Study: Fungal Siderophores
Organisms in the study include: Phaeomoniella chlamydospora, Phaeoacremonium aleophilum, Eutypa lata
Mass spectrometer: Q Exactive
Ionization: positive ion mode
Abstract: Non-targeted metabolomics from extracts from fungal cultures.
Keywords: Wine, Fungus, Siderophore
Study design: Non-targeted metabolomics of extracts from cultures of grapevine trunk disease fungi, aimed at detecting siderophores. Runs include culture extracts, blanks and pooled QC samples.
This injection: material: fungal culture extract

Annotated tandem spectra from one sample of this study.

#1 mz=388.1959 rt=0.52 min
212.128 ... 7% [C11H18NO3+]; 284.148 ... 1% [C14H22NO5+]; 338.159 ... 7% [C17H24NO6+ (CH6O2 lost)]; 356.170 ... 13% [C17H26NO7+ (CH4O lost)]; 370.185 ... 27% [C18H28NO7+ (H2O lost)]; 388.196 ... 100% [C18H30NO8+ precursor]
-> Best ion formula, uncertain: C18H30NO8+. Confidence 0.81.

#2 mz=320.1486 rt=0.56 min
83.049 ... 2% [C5H7O+]; 96.044 ... 1% [C5H6NO+]; 110.060 ... 24% [C6H8NO+]; 119.085 ... 1% [C9H11+]; 123.080 ... 1% [C8H11O+]; 147.080 ... 1% [C10H11O+]; 211.096 ... 1% [C11H15O4+]; 274.143 ... 3% [C16H20NO3+ (CH2O2 lost)]; 302.138 ... 3% [C17H20NO4+ (H2O lost)]; 320.148 ... 100% [C17H22NO5+ precursor]
-> The ion is C17H22NO5+. Confidence 0.99.

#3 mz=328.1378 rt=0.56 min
120.081 ... 26% [C8H10N+]; 132.080 ... 17% [C9H10N+]; 166.086 ... 25% [C9H12NO2+]; 198.091 ... 23% [C13H12NO+]; 244.096 ... 44% [C14H14NO3+ (CH8O4 lost)]; 264.122 ... 25%; 287.065 ... 17%; 292.117 ... 56% [C15H18NO5+ (2 H2O lost)]; 310.128 ... 100% [C15H20NO6+ (H2O lost)]; 328.138 ... 37% [C15H22NO7+ precursor]
-> C15H22NO7+; most likely C15H21NO7 as [M+H]+. No structure assigned. Confidence 0.76.
Ranked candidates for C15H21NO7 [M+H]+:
  O=CC(NC(Cc1ccccc1)C(=O)O)C(O)C(O)C(O)CO 0.10
  not listed 0.90
